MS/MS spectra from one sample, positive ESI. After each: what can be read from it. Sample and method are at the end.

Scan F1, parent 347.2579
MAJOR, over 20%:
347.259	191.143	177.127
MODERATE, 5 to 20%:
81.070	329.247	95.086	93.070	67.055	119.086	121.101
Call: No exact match. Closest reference: FA 18:3;O ([M+H-H2O]+ 277.2162), shifted by +70.0419 (+C4H6O). (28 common, 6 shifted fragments) Ion formula C22H35O3+. The formula is firmer than the structure. Eluted at 22.3 min.
Annotated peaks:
  m/z 347.259 C22H35O3+ (precursor)
  m/z 191.143 C13H19O+
  m/z 177.127 C12H17O+
  m/z 121.101 C9H13+
  m/z 119.086 C9H11+
  m/z 95.086 C7H11+
  m/z 93.070 C7H9+
  m/z 81.070 C6H9+
  m/z 67.055 C5H7+

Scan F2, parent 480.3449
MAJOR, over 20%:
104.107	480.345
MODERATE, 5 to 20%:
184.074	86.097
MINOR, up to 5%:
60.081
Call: The ion is C24H51NO6P+. Likely class: Glycerophospholipids. Confidence 1.00. Eluted at 22.4 min.
Annotated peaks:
  m/z 480.345 C24H51NO6P+ (precursor)
  m/z 184.074 C5H15NO4P+
  m/z 104.107 C5H14NO+
  m/z 86.097 C5H12N+

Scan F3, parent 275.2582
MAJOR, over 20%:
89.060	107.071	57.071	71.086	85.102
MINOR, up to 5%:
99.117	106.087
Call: The ion is C16H35O3+. Confidence 1.00. Eluted at 22.5 min.
Annotated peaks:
  m/z 107.071 C4H11O3+
  m/z 85.102 C6H13+
  m/z 71.086 C5H11+
  m/z 57.071 C4H9+

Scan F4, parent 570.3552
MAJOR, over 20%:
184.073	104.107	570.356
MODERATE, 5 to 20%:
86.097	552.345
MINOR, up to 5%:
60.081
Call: LPC 22:5, C30H52NO7P, [M+H]+; lysophosphatidylcholine by its class-specific fragments. The chain is known only by its carbons and double bonds. Eluted at 22.5 min.
Annotated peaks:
  m/z 570.356 C30H53NO7P+ (precursor)
  m/z 552.345 C30H51NO6P+ loss of H2O
  m/z 184.073 C5H15NO4P+
  m/z 104.107 C5H14NO+
  m/z 86.097 C5H12N+
  m/z 60.081 C3H10N+

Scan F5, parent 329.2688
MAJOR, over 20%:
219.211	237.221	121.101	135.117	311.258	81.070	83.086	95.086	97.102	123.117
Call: C19H37O4+; most likely C19H36O4 as [M+H]+. No structure assigned. Likely class: Glycerolipids. Confidence 0.98. Eluted at 22.6 min.
Annotated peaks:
  m/z 311.258 C19H35O3+ loss of H2O
  m/z 237.221 C16H29O+ loss of C3H8O3
  m/z 219.211 C16H27+
  m/z 135.117 C10H15+
  m/z 123.117 C9H15+
  m/z 121.101 C9H13+
  m/z 97.102 C7H13+
  m/z 95.086 C7H11+
  m/z 83.086 C6H11+
  m/z 81.070 C6H9+

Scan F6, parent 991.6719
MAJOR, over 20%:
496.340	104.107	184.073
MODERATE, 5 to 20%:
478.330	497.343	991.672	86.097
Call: The ion is C48H101N2O14P2+. Confidence 0.98. Eluted at 22.7 min.
Annotated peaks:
  m/z 991.672 C48H101N2O14P2+ (precursor)
  m/z 478.330 C24H49NO6P+
  m/z 184.073 C5H15NO4P+
  m/z 104.107 C5H14NO+
  m/z 86.097 C5H12N+

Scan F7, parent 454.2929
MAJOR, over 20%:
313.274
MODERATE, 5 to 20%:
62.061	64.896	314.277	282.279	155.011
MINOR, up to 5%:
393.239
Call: lysophosphatidylethanolamine; LPE 16:0; C21H44NO7P; [M+H]+. Branching and the place of the chain on the backbone are not determined. Eluted at 22.7 min.
Annotated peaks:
  m/z 313.274 C19H37O3+
  m/z 282.279 C18H36NO+
  m/z 155.011 C3H8O5P+
  m/z 62.061 C2H8NO+

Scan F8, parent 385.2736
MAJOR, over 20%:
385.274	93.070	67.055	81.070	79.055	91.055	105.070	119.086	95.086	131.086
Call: The ion is C25H37O3+. Confidence 1.00. Eluted at 22.7 min.
Annotated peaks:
  m/z 385.274 C25H37O3+ (precursor)
  m/z 131.086 C10H11+
  m/z 119.086 C9H11+
  m/z 105.070 C8H9+
  m/z 95.086 C7H11+
  m/z 93.070 C7H9+
  m/z 91.055 C7H7+
  m/z 81.070 C6H9+
  m/z 79.055 C6H7+
  m/z 67.055 C5H7+

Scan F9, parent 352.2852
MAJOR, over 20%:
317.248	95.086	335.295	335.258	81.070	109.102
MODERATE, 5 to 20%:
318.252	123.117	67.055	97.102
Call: C21H38NO3+; most likely C21H34O3 as [M+NH4]+. No structure assigned. Confidence 0.97. Eluted at 22.8 min.
Annotated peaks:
  m/z 317.248 C21H33O2+ loss of H2O + NH3
  m/z 123.117 C9H15+
  m/z 109.102 C8H13+
  m/z 97.102 C7H13+
  m/z 95.086 C7H11+
  m/z 81.070 C6H9+
  m/z 67.055 C5H7+

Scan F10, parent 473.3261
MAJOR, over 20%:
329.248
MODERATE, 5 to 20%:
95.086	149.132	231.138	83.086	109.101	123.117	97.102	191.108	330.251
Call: The ion is C29H45O5+. Likely class: Prenol lipids. Confidence 0.94. Eluted at 22.8 min.
Annotated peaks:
  m/z 329.248 C22H33O2+
  m/z 231.138 C15H19O2+
  m/z 191.108 C12H15O2+
  m/z 149.132 C11H17+
  m/z 123.117 C9H15+
  m/z 109.101 C8H13+
  m/z 97.102 C7H13+
  m/z 95.086 C7H11+
  m/z 83.086 C6H11+

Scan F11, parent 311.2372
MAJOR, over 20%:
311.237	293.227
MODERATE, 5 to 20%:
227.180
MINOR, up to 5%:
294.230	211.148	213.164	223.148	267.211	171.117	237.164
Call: The ion is C22H31O+. Confidence 0.99. Eluted at 22.9 min.
Annotated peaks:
  m/z 311.237 C22H31O+ (precursor)
  m/z 293.227 C22H29+ loss of H2O
  m/z 267.211 C20H27+ loss of C2H4O
  m/z 237.164 C18H21+ loss of C4H10O
  m/z 227.180 C17H23+ loss of C5H8O
  m/z 223.148 C17H19+ loss of C5H12O
  m/z 213.164 C16H21+ loss of C6H10O
  m/z 211.148 C16H19+
  m/z 171.117 C13H15+

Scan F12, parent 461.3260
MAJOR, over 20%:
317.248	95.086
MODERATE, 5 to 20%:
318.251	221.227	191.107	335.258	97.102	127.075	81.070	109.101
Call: Tentative composition C28H45O5+. Confidence 0.81. Eluted at 22.9 min.
Annotated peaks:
  m/z 335.258 C21H35O3+
  m/z 317.248 C21H33O2+
  m/z 221.227 C16H29+
  m/z 191.107 C12H15O2+
  m/z 127.075 C7H11O2+
  m/z 109.101 C8H13+
  m/z 97.102 C7H13+
  m/z 95.086 C7H11+
  m/z 81.070 C6H9+

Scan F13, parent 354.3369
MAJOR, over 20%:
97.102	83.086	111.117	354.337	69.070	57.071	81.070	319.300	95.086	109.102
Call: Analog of FA 22:1 amide; mass difference +15.9949, +O. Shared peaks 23, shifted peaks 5. Likely C22H43NO2, observed as [M+H]+. The formula is firmer than the structure. Eluted at 22.9 min.
Annotated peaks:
  m/z 354.337 C22H44NO2+ (precursor)
  m/z 319.300 C22H39O+ loss of H2O + NH3
  m/z 111.117 C8H15+
  m/z 109.102 C8H13+
  m/z 97.102 C7H13+
  m/z 95.086 C7H11+
  m/z 83.086 C6H11+
  m/z 81.070 C6H9+
  m/z 69.070 C5H9+
  m/z 57.071 C4H9+

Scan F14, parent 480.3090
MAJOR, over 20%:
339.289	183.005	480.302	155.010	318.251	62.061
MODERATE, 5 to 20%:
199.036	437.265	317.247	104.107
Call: The ion is C23H47NO7P+. Confidence 0.99. Eluted at 22.9 min.
Annotated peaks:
  m/z 339.289 C21H39O3+
  m/z 317.247 C21H33O2+
  m/z 183.005 C4H8O6P+
  m/z 155.010 C3H8O5P+
  m/z 104.107 C5H14NO+
  m/z 62.061 C2H8NO+

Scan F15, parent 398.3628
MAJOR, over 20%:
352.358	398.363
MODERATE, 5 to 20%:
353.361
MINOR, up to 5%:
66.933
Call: C24H48NO3+; most likely C24H47NO3 as [M+H]+. No structure assigned. Confidence 0.95. Eluted at 22.9 min.
Annotated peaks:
  m/z 398.363 C24H48NO3+ (precursor)
  m/z 352.358 C23H46NO+ loss of CH2O2
Structure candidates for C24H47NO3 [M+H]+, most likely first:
  0.17 3-methyl-2-(octadecanoylamino)pentanoic acid, CCCCCCCCCCCCCCCCCC(=O)NC(C(=O)O)C(C)CC
  0.04 4-methyl-2-(octadecanoylamino)pentanoic acid, CCCCCCCCCCCCCCCCCC(=O)NC(CC(C)C)C(=O)O
  0.79 other

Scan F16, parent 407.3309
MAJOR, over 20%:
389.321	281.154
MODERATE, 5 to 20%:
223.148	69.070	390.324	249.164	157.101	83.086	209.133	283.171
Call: Tentative composition C29H43O+. Confidence 0.78. Eluted at 22.9 min.
Annotated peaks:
  m/z 389.321 C29H41+ loss of H2O
  m/z 249.164 C19H21+
  m/z 223.148 C17H19+
  m/z 209.133 C16H17+
  m/z 157.101 C12H13+
  m/z 83.086 C6H11+
  m/z 69.070 C5H9+

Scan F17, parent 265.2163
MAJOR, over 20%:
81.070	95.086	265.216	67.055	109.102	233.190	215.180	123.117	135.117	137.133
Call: The ion is C17H29O2+. Confidence 1.00. Eluted at 23.0 min.
Annotated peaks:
  m/z 265.216 C17H29O2+ (precursor)
  m/z 233.190 C16H25O+ loss of CH4O
  m/z 215.180 C16H23+ loss of CH6O2
  m/z 137.133 C10H17+
  m/z 135.117 C10H15+
  m/z 123.117 C9H15+
  m/z 109.102 C8H13+
  m/z 95.086 C7H11+
  m/z 81.070 C6H9+
  m/z 67.055 C5H7+

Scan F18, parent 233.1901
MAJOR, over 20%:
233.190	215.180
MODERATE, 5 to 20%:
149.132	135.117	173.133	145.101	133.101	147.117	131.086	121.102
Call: The ion is C16H25O+. Confidence 1.00. Eluted at 23.0 min.
Annotated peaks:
  m/z 233.190 C16H25O+ (precursor)
  m/z 215.180 C16H23+ loss of H2O
  m/z 173.133 C13H17+ loss of C3H8O
  m/z 149.132 C11H17+ loss of C5H8O
  m/z 147.117 C11H15+ loss of C5H10O
  m/z 145.101 C11H13+ loss of C5H12O
  m/z 135.117 C10H15+ loss of C6H10O
  m/z 133.101 C10H13+
  m/z 131.086 C10H11+
  m/z 121.102 C9H13+

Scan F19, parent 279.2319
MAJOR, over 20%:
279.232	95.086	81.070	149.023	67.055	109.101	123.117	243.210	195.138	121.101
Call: The ion is C18H31O2+. Confidence 1.00. Eluted at 23.1 min.
Annotated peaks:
  m/z 279.232 C18H31O2+ (precursor)
  m/z 195.138 C12H19O2+ loss of C6H12
  m/z 123.117 C9H15+
  m/z 121.101 C9H13+
  m/z 109.101 C8H13+
  m/z 95.086 C7H11+
  m/z 81.070 C6H9+
  m/z 67.055 C5H7+

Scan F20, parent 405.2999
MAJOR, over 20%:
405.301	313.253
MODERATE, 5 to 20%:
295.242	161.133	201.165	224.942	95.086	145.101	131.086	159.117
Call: The ion is C25H41O4+. Confidence 1.00. Eluted at 23.2 min.
Annotated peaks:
  m/z 405.301 C25H41O4+ (precursor)
  m/z 313.253 C22H33O+ loss of C3H8O3
  m/z 295.242 C22H31+
  m/z 201.165 C15H21+
  m/z 161.133 C12H17+
  m/z 159.117 C12H15+
  m/z 145.101 C11H13+
  m/z 131.086 C10H11+
  m/z 95.086 C7H11+

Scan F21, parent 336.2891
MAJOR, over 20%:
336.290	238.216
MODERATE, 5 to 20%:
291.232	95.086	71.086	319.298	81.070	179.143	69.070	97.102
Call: C21H38NO2+; most likely C21H37NO2 as [M+H]+. No structure assigned. Confidence 0.70. Eluted at 23.2 min.
Annotated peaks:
  m/z 336.290 C21H38NO2+ (precursor)
  m/z 291.232 C19H31O2+ loss of C2H7N
  m/z 238.216 C15H28NO+ loss of C6H10O
  m/z 179.143 C12H19O+
  m/z 97.102 C7H13+
  m/z 95.086 C7H11+
  m/z 81.070 C6H9+
  m/z 71.086 C5H11+
  m/z 69.070 C5H9+

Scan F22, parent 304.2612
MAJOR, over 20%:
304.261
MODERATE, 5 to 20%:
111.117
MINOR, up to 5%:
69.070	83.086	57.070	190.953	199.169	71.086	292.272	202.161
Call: The ion is C18H35NNaO+. This ion alone may not settle the call. Confidence 0.97. Eluted at 23.3 min.
Annotated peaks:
  m/z 304.261 C18H35NNaO+ (precursor)
  m/z 111.117 C8H15+
  m/z 83.086 C6H11+
  m/z 71.086 C5H11+
  m/z 69.070 C5H9+
  m/z 57.070 C4H9+

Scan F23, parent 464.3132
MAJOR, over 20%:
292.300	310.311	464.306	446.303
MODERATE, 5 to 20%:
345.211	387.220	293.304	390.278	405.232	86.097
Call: Level 3: C23H46NO6P | [M+H]+ | LPE O-18:2 or isomer. The chain is known only by its carbons and double bonds. Eluted at 23.3 min.
Annotated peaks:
  m/z 446.303 C23H45NO5P+ loss of H2O
  m/z 390.278 C20H41NO4P+ loss of C3H6O2
  m/z 310.311 C20H40NO+
  m/z 292.300 C20H38N+

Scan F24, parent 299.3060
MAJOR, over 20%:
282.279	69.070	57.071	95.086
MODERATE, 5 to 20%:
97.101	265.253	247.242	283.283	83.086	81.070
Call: Tentative composition C18H39N2O+. Confidence 0.90. Eluted at 23.3 min.
Annotated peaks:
  m/z 282.279 C18H36NO+ loss of NH3
  m/z 97.101 C7H13+
  m/z 95.086 C7H11+
  m/z 83.086 C6H11+
  m/z 81.070 C6H9+
  m/z 69.070 C5H9+
  m/z 57.071 C4H9+

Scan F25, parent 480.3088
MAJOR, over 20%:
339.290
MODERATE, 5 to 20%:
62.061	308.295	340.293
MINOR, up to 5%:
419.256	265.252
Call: Lipid: LPE 18:1 (C23H46NO7P, [M+H]+). Double-bond position and branching are not determined. Eluted at 23.4 min.
Annotated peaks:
  m/z 419.256 C21H40O6P+ loss of C2H7NO
  m/z 339.290 C21H39O3+
  m/z 308.295 C20H38NO+
  m/z 265.252 C18H33O+
  m/z 62.061 C2H8NO+

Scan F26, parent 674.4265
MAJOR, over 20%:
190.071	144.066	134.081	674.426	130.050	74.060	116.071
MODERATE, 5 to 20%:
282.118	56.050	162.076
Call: Ion C38H60NO9+; neutral C38H59NO9, RDBE 10; structure open. Eluted at 23.4 min.
Annotated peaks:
  m/z 674.426 C38H60NO9+ (precursor)
  m/z 282.118 C10H20NO8+
  m/z 190.071 C7H12NO5+
  m/z 162.076 C6H12NO4+
  m/z 144.066 C6H10NO3+
  m/z 134.081 C5H12NO3+
  m/z 130.050 C5H8NO3+
  m/z 116.071 C5H10NO2+
  m/z 74.060 C3H8NO+
  m/z 56.050 C3H6N+

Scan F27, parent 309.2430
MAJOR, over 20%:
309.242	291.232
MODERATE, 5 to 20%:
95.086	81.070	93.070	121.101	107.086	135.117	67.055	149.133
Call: Level 3: related to FA 18:3;O, with +CH2 (+14.0157 Da). 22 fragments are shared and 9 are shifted. That gives C19H32O3 ([M+H]+). Reads as one more CH2 (methylated form or homolog). The link is tentative. Eluted at 23.4 min.
Annotated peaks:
  m/z 309.242 C19H33O3+ (precursor)
  m/z 291.232 C19H31O2+ loss of H2O
  m/z 149.133 C11H17+
  m/z 135.117 C10H15+
  m/z 121.101 C9H13+
  m/z 107.086 C8H11+
  m/z 95.086 C7H11+
  m/z 93.070 C7H9+
  m/z 81.070 C6H9+
  m/z 67.055 C5H7+

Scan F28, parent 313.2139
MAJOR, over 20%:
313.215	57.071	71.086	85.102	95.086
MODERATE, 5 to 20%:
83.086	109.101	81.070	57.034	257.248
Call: The ion is C19H30NaO2+. This ion alone may not settle the call. Confidence 0.98. Eluted at 23.4 min.
Annotated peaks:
  m/z 313.215 C19H30NaO2+ (precursor)
  m/z 109.101 C8H13+
  m/z 95.086 C7H11+
  m/z 85.102 C6H13+
  m/z 83.086 C6H11+
  m/z 81.070 C6H9+
  m/z 71.086 C5H11+
  m/z 57.071 C4H9+
  m/z 57.034 C3H5O+

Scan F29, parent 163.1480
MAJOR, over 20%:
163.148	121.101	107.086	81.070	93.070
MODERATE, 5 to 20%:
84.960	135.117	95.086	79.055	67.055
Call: The ion is C12H19+. Confidence 0.99. Eluted at 23.5 min.
Annotated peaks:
  m/z 163.148 C12H19+ (precursor)
  m/z 135.117 C10H15+ loss of C2H4
  m/z 121.101 C9H13+ loss of C3H6
  m/z 107.086 C8H11+ loss of C4H8
  m/z 95.086 C7H11+ loss of C5H8
  m/z 93.070 C7H9+ loss of C5H10
  m/z 81.070 C6H9+ loss of C6H10
  m/z 79.055 C6H7+ loss of C6H12
  m/z 67.055 C5H7+ loss of C7H12

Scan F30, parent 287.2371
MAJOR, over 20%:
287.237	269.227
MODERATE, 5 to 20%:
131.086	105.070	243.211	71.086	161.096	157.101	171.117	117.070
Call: The ion is C20H31O+. Confidence 1.00. Eluted at 23.6 min.
Annotated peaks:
  m/z 287.237 C20H31O+ (precursor)
  m/z 269.227 C20H29+ loss of H2O
  m/z 243.211 C18H27+ loss of C2H4O
  m/z 171.117 C13H15+
  m/z 161.096 C11H13O+
  m/z 157.101 C12H13+
  m/z 131.086 C10H11+
  m/z 117.070 C9H9+
  m/z 105.070 C8H9+
  m/z 71.086 C5H11+

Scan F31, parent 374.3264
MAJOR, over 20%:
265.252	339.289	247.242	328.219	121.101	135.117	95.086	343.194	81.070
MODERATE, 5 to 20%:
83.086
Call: Tentative: MG 18:1 (C21H40O4, [M+NH4]+). Eluted at 23.6 min.
Annotated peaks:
  m/z 339.289 C21H39O3+ loss of H2O + NH3
  m/z 265.252 C18H33O+
  m/z 247.242 C18H31+
  m/z 135.117 C10H15+
  m/z 121.101 C9H13+
  m/z 95.086 C7H11+
  m/z 83.086 C6H11+
  m/z 81.070 C6H9+

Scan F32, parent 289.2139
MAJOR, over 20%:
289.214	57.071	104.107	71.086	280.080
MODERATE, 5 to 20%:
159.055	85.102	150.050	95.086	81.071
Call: The ion is C17H30NaO2+. This ion alone may not settle the call. Confidence 0.97. Eluted at 23.7 min.
Annotated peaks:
  m/z 289.214 C17H30NaO2+ (precursor)
  m/z 95.086 C7H11+
  m/z 85.102 C6H13+
  m/z 81.071 C6H9+
  m/z 71.086 C5H11+
  m/z 57.071 C4H9+

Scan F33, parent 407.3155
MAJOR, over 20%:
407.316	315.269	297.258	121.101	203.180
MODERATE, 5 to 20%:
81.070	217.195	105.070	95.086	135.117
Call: The ion is C25H43O4+. Confidence 1.00. Eluted at 23.7 min.
Annotated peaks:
  m/z 407.316 C25H43O4+ (precursor)
  m/z 315.269 C22H35O+ loss of C3H8O3
  m/z 297.258 C22H33+
  m/z 217.195 C16H25+
  m/z 203.180 C15H23+
  m/z 135.117 C10H15+
  m/z 121.101 C9H13+
  m/z 105.070 C8H9+
  m/z 95.086 C7H11+
  m/z 81.070 C6H9+

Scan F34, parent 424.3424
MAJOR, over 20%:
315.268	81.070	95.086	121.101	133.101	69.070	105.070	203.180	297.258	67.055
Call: C25H46NO4+; most likely C25H42O4 as [M+NH4]+. No structure assigned. Confidence 0.99. Eluted at 23.7 min.
Annotated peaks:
  m/z 315.268 C22H35O+
  m/z 297.258 C22H33+
  m/z 203.180 C15H23+
  m/z 133.101 C10H13+
  m/z 121.101 C9H13+
  m/z 105.070 C8H9+
  m/z 95.086 C7H11+
  m/z 81.070 C6H9+
  m/z 69.070 C5H9+
  m/z 67.055 C5H7+

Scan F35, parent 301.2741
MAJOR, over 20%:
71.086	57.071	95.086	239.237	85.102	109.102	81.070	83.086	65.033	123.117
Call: C18H37O3+; most likely C18H36O3 as [M+H]+. No structure assigned. Confidence 0.98. Eluted at 23.8 min.
Annotated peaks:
  m/z 239.237 C16H31O+ loss of C2H6O2
  m/z 123.117 C9H15+
  m/z 109.102 C8H13+
  m/z 95.086 C7H11+
  m/z 85.102 C6H13+
  m/z 83.086 C6H11+
  m/z 81.070 C6H9+
  m/z 71.086 C5H11+
  m/z 57.071 C4H9+
Structure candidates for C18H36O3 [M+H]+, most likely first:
  0.50 2-Hydroxyethyl palmitate, CCCCCCCCCCCCCCCC(=O)OCCO
  0.04 2-hydroxypropyl pentadecanoate, CCCCCCCCCCCCCCC(=O)OCC(C)O
  0.46 other

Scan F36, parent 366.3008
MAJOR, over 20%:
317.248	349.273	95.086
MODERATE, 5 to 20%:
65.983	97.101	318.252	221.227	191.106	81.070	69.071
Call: C22H40NO3+; most likely C22H36O3 as [M+NH4]+. No structure assigned. Confidence 0.93. Eluted at 23.8 min.
Annotated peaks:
  m/z 349.273 C22H37O3+ loss of NH3
  m/z 317.248 C21H33O2+ loss of CH7NO
  m/z 221.227 C16H29+
  m/z 191.106 C12H15O2+
  m/z 97.101 C7H13+
  m/z 95.086 C7H11+
  m/z 81.070 C6H9+
  m/z 69.071 C5H9+

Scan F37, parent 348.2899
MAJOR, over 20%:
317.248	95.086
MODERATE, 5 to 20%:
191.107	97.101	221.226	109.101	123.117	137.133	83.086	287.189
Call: The ion is C22H38NO2+. Confidence 0.98. Eluted at 23.9 min.
Annotated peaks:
  m/z 317.248 C21H33O2+ loss of CH5N
  m/z 221.226 C16H29+
  m/z 191.107 C12H15O2+
  m/z 137.133 C10H17+
  m/z 123.117 C9H15+
  m/z 109.101 C8H13+
  m/z 97.101 C7H13+
  m/z 95.086 C7H11+
  m/z 83.086 C6H11+

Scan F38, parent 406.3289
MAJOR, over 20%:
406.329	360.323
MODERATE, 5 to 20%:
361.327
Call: C23H45NNaO3+; most likely C23H45NO3 as [M+Na]+. No structure assigned. This ion alone may not settle the call. Confidence 0.90. Eluted at 23.9 min.
Annotated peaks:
  m/z 406.329 C23H45NNaO3+ (precursor)
  m/z 360.323 C22H43NNaO+ loss of CH2O2

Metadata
Species: Pavona decussata
Acquired on: ThermoTM Q-ExactiveTM mass spectrometer
Preparation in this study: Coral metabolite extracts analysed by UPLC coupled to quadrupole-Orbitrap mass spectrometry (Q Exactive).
Run details: material: coral
Study: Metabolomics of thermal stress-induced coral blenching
